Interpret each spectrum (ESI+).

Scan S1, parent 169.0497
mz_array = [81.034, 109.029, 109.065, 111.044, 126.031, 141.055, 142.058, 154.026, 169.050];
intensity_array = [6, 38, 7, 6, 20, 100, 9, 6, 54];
ann = ["C5H5O+ (loss of C3H4O3)", "C6H5O2+ (loss of C2H4O2)", "", "C6H7O2+ (loss of C2H2O2)", "C6H6O3+•", "C7H9O3+ (loss of CO)", "", "", "C8H9O4+ precursor"]
Result: Ion C8H9O4+, likely [M+H]+ of C8H8O4; structure open. (p = 0.83). Elutes at 1.4 min.
Candidates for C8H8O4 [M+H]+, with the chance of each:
- 2,6-Dimethoxyquinone, COC1=CC(=O)C=C(OC)C1=O (0.30)
- 2,5-Dimethoxy-1,4-benzoquinone, COC1=CC(=O)C(OC)=CC1=O (0.17)
- 4,5-dimethoxycyclohexa-3,5-diene-1,2-dione, COC1=CC(=O)C(=O)C=C1OC (0.09)
- 3,5-dimethoxycyclohexa-3,5-diene-1,2-dione, COC1=CC(=O)C(=O)C(OC)=C1 (0.05)
- not listed (0.39)

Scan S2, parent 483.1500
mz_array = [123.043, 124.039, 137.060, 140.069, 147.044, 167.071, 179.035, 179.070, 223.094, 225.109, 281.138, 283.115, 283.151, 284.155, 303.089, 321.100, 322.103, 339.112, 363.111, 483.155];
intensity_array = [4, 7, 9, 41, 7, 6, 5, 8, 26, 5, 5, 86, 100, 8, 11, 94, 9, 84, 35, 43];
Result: Unassigned. Elutes at 1.5 min.

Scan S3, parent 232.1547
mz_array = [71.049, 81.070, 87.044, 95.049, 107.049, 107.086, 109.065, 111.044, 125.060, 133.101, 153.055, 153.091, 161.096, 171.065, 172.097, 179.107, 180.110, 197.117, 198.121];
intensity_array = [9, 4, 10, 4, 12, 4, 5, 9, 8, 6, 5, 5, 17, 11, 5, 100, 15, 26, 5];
ann = ["C4H7O+", "C6H9+", "C4H7O2+", "C6H7O+", "C7H7O+", "C8H11+", "C7H9O+", "C6H7O2+", "C7H9O2+", "C10H13+ (loss of CH9NO4)", "", "C9H13O2+ (loss of C2H9NO2)", "C11H13O+ (loss of H9NO3)", "", "C8H14NO3+ (loss of C3H8O)", "C11H15O2+ (loss of 2 H2O + NH3)", "", "C11H17O3+ (loss of H2O + NH3)", ""]
Result: Ion C11H22NO4+, likely [M+NH4]+ of C11H18O4; structure open. (p = 0.98). Elutes at 1.5 min.

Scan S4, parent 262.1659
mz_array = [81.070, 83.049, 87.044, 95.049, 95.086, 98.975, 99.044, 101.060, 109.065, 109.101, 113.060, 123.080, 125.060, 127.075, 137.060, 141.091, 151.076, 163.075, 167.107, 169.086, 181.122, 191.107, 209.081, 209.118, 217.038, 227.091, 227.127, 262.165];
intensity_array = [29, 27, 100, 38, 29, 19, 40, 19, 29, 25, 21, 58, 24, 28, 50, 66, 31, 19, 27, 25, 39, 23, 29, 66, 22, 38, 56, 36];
ann = ["C6H9+", "C5H7O+", "C4H7O2+", "C6H7O+", "C7H11+", "", "C5H7O2+", "C5H9O2+", "C7H9O+", "C8H13+", "C6H9O2+", "", "C7H9O2+", "C7H11O2+", "C8H9O2+", "C8H13O2+", "C9H11O2+", "C10H11O2+ (loss of C2H13NO3)", "C10H15O2+ (loss of C2H9NO3)", "C9H13O3+ (loss of C3H11NO2)", "C11H17O2+ (loss of CH7NO3)", "C12H15O2+ (loss of H9NO3)", "", "C12H17O3+ (loss of 2 H2O + NH3)", "", "", "C12H19O4+ (loss of H2O + NH3)", "C12H24NO5+ precursor"]
Result: Ion C12H24NO5+, likely [M+NH4]+ of C12H20O5; structure open. (p = 0.92). Elutes at 1.5 min.

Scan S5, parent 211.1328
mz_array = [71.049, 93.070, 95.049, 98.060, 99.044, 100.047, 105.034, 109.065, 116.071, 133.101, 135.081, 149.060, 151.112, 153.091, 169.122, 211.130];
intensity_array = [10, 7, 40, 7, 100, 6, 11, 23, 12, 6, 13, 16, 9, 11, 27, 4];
ann = ["C4H7O+", "C7H9+", "C6H7O+", "", "C5H7O2+", "", "C7H5O+", "C7H9O+", "", "C10H13+ (loss of C2H6O3)", "C9H11O+ (loss of C3H8O2)", "C9H9O2+ (loss of C3H10O)", "C10H15O+ (loss of C2H4O2)", "C9H13O2+ (loss of C3H6O)", "C10H17O2+ (loss of C2H2O)", ""]
Result: Composition C12H19O3+; not identified further. (p = 1.00). Elutes at 1.6 min.

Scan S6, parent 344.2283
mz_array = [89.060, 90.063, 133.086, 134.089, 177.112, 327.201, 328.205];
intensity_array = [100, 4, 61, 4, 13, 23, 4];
ann = ["C4H9O2+", "", "C6H13O3+", "", "C8H17O4+", "C14H31O8+ (loss of NH3)", ""]
Result: [M+NH4]+ of C14H30O8: heptaethylene glycol, OCCOCCOCCOCCOCCOCCOCCO. Class: Organooxygen compounds. (p = 0.96). Elutes at 1.7 min.
Candidates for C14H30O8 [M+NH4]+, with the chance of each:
- heptaethylene glycol, OCCOCCOCCOCCOCCOCCOCCO (0.96)
- not listed (0.04)

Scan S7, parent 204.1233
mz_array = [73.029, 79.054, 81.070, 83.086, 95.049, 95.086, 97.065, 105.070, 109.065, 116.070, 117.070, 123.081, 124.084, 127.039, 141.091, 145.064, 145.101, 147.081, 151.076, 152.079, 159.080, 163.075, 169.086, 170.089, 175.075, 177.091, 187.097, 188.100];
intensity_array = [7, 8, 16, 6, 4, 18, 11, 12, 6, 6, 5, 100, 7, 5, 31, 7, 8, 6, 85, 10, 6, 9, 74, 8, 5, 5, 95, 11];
ann = ["C3H5O2+", "C6H7+", "C6H9+", "C6H11+", "C6H7O+", "C7H11+", "C6H9O+", "C8H9+ (loss of CH9NO4)", "C7H9O+ (loss of C2H9NO3)", "", "", "", "", "C6H7O3+ (loss of C3H11NO)", "C8H13O2+ (loss of CH5NO2)", "", "", "", "C9H11O2+ (loss of 2 H2O + NH3)", "", "", "", "C9H13O3+ (loss of H2O + NH3)", "", "", "", "C9H15O4+ (loss of NH3)", ""]
Result: Composition C9H18NO4+; not identified further. (p = 1.00). Elutes at 1.7 min.

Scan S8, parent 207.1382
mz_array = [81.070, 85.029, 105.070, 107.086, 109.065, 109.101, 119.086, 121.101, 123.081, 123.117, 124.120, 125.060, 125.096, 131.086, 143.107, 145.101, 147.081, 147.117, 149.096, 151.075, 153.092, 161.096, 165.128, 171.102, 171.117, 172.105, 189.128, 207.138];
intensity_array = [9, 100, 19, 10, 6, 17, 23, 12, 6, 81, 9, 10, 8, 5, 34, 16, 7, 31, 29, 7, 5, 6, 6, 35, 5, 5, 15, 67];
ann = ["C6H9+", "C4H5O2+", "C8H9+", "C8H11+", "C7H9O+ (loss of C6H10O)", "C8H13+ (loss of C5H6O2)", "C9H11+ (loss of C4H8O2)", "C9H13+ (loss of C4H6O2)", "", "C9H15+ (loss of C4H4O2)", "", "C7H9O2+ (loss of C6H10)", "C8H13O+ (loss of C5H6O)", "C10H11+ (loss of C3H8O2)", "C8H15O2+ (loss of C5H4)", "C11H13+ (loss of C2H6O2)", "C10H11O+ (loss of C3H8O)", "C11H15+ (loss of C2H4O2)", "C10H13O+ (loss of C3H6O)", "C9H11O2+ (loss of C4H8)", "C9H13O2+ (loss of C4H6)", "C11H13O+ (loss of C2H6O)", "C11H17O+ (loss of C2H2O)", "", "C13H15+ (loss of 2 H2O)", "", "C13H17O+ (loss of H2O)", "C13H19O2+ precursor"]
Result: Composition C13H19O2+; not identified further. (p = 1.00). Elutes at 1.7 min.

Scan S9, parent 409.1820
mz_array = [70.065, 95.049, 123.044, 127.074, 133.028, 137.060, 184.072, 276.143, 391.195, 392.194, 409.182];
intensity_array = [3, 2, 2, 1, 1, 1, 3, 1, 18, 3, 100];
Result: No confident match or formula. Elutes at 1.7 min.

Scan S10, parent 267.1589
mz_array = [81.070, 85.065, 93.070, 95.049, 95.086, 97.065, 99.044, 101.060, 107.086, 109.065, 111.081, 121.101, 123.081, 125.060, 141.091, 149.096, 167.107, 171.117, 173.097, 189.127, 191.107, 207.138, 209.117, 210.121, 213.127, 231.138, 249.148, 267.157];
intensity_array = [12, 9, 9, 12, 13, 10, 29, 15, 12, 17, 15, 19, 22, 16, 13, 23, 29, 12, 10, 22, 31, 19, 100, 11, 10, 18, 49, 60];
ann = ["C6H9+", "C5H9O+", "C7H9+", "C6H7O+", "C7H11+", "C6H9O+", "C5H7O2+", "C5H9O2+", "C8H11+", "C7H9O+", "C7H11O+", "C9H13+", "", "C7H9O2+", "C8H13O2+", "C10H13O+", "C10H15O2+", "C13H15+ (loss of C2H8O4)", "C12H13O+ (loss of C3H10O3)", "C13H17O+ (loss of C2H6O3)", "C12H15O2+ (loss of C3H8O2)", "C13H19O2+ (loss of C2H4O2)", "C12H17O3+ (loss of C3H6O)", "", "C15H17O+ (loss of 3 H2O)", "C15H19O2+ (loss of 2 H2O)", "C15H21O3+ (loss of H2O)", "C15H23O4+ precursor"]
Result: Composition C15H23O4+; not identified further. (p = 1.00). Elutes at 1.7 min.

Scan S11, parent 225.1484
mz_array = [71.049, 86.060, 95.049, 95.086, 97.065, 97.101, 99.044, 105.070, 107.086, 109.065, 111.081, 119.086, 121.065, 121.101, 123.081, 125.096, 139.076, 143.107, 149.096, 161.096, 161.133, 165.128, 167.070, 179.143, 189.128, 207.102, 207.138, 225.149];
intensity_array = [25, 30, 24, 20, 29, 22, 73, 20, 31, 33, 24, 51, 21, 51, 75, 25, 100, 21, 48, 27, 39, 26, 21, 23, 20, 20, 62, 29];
ann = ["C4H7O+", "", "C6H7O+", "C7H11+", "C6H9O+", "C7H13+", "C5H7O2+", "C8H9+", "C8H11+", "C7H9O+", "C7H11O+", "C9H11+", "C8H9O+", "C9H13+", "", "C8H13O+", "C8H11O2+ (loss of C5H10O)", "C8H15O2+ (loss of C5H6O)", "C10H13O+ (loss of C3H8O2)", "C11H13O+ (loss of C2H8O2)", "C12H17+ (loss of CH2O2 + H2O)", "C11H17O+ (loss of C2H4O2)", "C9H11O3+ (loss of C4H10)", "C12H19O+ (loss of CH2O2)", "C13H17O+ (loss of 2 H2O)", "", "C13H19O2+ (loss of H2O)", "C13H21O3+ precursor"]
Result: Composition C13H21O3+; not identified further. (p = 1.00). Elutes at 1.9 min.

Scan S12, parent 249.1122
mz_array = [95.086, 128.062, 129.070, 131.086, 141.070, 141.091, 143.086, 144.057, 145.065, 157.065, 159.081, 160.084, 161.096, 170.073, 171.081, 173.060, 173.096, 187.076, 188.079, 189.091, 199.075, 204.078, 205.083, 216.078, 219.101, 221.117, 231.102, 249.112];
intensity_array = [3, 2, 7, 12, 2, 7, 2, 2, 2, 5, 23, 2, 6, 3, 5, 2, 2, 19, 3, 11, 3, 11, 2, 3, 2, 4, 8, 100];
ann = ["C7H11+", "", "C10H9+", "C10H11+", "C11H9+", "C8H13O2+", "C11H11+", "", "C10H9O+", "C11H9O+ (loss of C3H8O3)", "C11H11O+ (loss of C3H6O3)", "", "C11H13O+ (loss of C3H4O3)", "C12H10O+•", "C12H11O+ (loss of C2H6O3)", "C11H9O2+ (loss of C3H8O2)", "C12H13O+ (loss of C2H4O3)", "C12H11O2+ (loss of C2H6O2)", "", "C12H13O2+ (loss of C2H4O2)", "C13H11O2+ (loss of CH6O2)", "C12H12O3+•", "", "C13H12O3+•", "C13H15O3+ (loss of CH2O)", "C13H17O3+ (loss of CO)", "C14H15O3+ (loss of H2O)", "C14H17O4+ precursor"]
Result: Composition C14H17O4+; not identified further. Possibly formed in the source. (p = 1.00). Elutes at 2.0 min.

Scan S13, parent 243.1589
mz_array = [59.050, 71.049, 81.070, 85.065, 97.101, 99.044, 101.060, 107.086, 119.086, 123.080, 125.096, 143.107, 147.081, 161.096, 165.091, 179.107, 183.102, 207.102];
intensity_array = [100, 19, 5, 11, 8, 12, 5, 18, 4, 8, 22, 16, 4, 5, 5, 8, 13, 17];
ann = ["C3H7O+", "C4H7O+", "C6H9+", "C5H9O+", "C7H13+", "C5H7O2+", "C5H9O2+", "C8H11+", "C9H11+", "", "C8H13O+", "C8H15O2+", "C10H11O+ (loss of C3H12O3)", "C11H13O+ (loss of C2H10O3)", "C10H13O2+ (loss of C3H10O2)", "C11H15O2+ (loss of C2H8O2)", "C10H15O3+ (loss of C3H8O)", ""]
Result: Composition C13H23O4+; not identified further. (p = 0.96). Elutes at 2.1 min.

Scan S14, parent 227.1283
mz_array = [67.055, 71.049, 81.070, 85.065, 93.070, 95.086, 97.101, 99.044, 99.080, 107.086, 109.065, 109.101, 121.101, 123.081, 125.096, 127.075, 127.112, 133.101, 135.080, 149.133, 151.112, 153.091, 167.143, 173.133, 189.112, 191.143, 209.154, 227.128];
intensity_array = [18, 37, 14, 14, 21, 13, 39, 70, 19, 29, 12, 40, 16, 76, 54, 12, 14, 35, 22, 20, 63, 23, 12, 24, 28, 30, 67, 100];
ann = ["C5H7+", "C4H7O+", "C6H9+", "C5H9O+", "C7H9+", "C7H11+", "C7H13+", "C5H7O2+", "C6H11O+", "C8H11+", "C7H9O+", "C8H13+", "C9H13+", "", "C8H13O+", "C7H11O2+", "C8H15O+", "C10H13+ (loss of C2H6O4)", "C9H11O+ (loss of C3H8O3)", "C11H17+ (loss of CH2O4)", "C10H15O+ (loss of C2H4O3)", "C9H13O2+ (loss of C3H6O2)", "", "", "C9H17O4+ (loss of C3H2)", "", "", "C12H19O4+ precursor"]
Result: Composition C12H19O4+; not identified further. Possibly formed in the source. (p = 0.98). Elutes at 2.1 min.

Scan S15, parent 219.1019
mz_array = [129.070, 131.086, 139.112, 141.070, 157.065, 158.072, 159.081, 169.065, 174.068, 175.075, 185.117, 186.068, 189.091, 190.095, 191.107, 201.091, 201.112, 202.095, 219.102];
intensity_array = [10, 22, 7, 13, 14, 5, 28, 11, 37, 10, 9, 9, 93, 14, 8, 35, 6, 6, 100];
ann = ["C10H9+ (loss of C3H6O3)", "C10H11+ (loss of C3H4O3)", "", "C11H9+ (loss of C2H6O3)", "C11H9O+ (loss of C2H6O2)", "", "C11H11O+ (loss of C2H4O2)", "C12H9O+ (loss of CH6O2)", "C11H10O2+•", "C11H11O2+ (loss of C2H4O)", "", "", "C12H13O2+ (loss of CH2O)", "", "C12H15O2+ (loss of CO)", "C13H13O2+ (loss of H2O)", "", "", "C13H15O3+ precursor"]
Result: Composition C13H15O3+; not identified further. (p = 1.00). Elutes at 2.1 min.

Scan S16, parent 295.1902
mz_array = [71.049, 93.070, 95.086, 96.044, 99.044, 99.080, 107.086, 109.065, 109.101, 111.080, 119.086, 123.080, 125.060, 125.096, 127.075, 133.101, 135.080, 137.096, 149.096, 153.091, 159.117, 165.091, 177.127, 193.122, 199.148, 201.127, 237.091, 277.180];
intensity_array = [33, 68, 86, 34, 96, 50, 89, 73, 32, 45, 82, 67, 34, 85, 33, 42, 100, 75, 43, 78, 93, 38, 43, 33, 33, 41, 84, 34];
ann = ["C4H7O+", "C7H9+", "C7H11+", "", "C5H7O2+", "C6H11O+", "C8H11+", "C7H9O+", "C8H13+", "C7H11O+", "C9H11+", "", "C7H9O2+", "C8H13O+", "C7H11O2+", "C10H13+", "C9H11O+", "C9H13O+", "C10H13O+", "C9H13O2+", "C12H15+", "C10H13O2+", "C12H17O+", "C12H17O2+", "C15H19+ (loss of C2H8O4)", "C14H17O+ (loss of C3H10O3)", "", "C17H25O3+ (loss of H2O)"]
Result: Composition C17H27O4+; not identified further. (p = 1.00). Elutes at 2.3 min.

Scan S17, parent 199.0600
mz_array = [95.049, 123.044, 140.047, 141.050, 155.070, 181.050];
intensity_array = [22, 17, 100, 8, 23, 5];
ann = ["C6H7O+", "C7H7O2+ (loss of C2H4O3)", "C7H8O3+•", "", "C8H11O3+ (loss of CO2)", "C9H9O4+ (loss of H2O)"]
Result: Neutral formula C9H10O5 ([M+H]+); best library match Syringic acid, SMILES COc1cc(C(=O)O)cc(OC)c1O. Elutes at 2.3 min.

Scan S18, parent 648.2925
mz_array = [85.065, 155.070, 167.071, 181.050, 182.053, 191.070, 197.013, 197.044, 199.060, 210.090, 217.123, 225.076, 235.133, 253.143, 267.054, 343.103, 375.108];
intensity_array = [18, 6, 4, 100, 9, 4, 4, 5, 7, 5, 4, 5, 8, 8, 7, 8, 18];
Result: No confident match or formula. Elutes at 2.4 min.

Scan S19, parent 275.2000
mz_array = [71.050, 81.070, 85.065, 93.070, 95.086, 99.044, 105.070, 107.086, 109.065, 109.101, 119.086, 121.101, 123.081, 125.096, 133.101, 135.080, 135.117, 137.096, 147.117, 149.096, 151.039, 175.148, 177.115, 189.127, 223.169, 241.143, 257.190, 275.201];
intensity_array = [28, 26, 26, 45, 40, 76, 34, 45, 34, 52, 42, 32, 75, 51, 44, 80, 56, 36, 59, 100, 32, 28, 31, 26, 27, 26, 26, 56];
ann = ["C4H7O+", "C6H9+", "C5H9O+", "C7H9+", "C7H11+", "C5H7O2+", "C8H9+", "C8H11+", "C7H9O+", "C8H13+", "C9H11+", "C9H13+", "", "C8H13O+", "C10H13+", "C9H11O+", "C10H15+", "C9H13O+", "C11H15+", "C10H13O+", "", "C13H19+", "", "C13H17O+ (loss of C5H10O)", "C14H23O2+ (loss of C4H4)", "", "C18H25O+ (loss of H2O)", "C18H27O2+ precursor"]
Result: Composition C18H27O2+; not identified further. (p = 1.00). Elutes at 2.5 min.

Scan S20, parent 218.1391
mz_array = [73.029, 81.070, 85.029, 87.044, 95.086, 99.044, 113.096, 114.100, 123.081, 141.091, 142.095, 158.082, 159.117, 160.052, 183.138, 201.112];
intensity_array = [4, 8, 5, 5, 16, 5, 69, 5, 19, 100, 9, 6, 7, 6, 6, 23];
ann = ["C3H5O2+", "C6H9+", "C4H5O2+", "C4H7O2+", "C7H11+", "C5H7O2+", "C7H13O+", "", "", "C8H13O2+ (loss of C2H7NO2)", "", "C7H12NO3+ (loss of C3H8O)", "", "", "", "C10H17O4+ (loss of NH3)"]
Result: Ion C10H20NO4+, likely [M+NH4]+ of C10H16O4; structure open. (p = 0.97). Elutes at 2.5 min.

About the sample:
Sample origin: Homo sapiens
Mass spectrometer: Q Exactive
Run details: extract: ethanol-water (9:1); method: C18 reverse phase, positive ESI, Q Exactive; time: day 2; material: arm skin swab
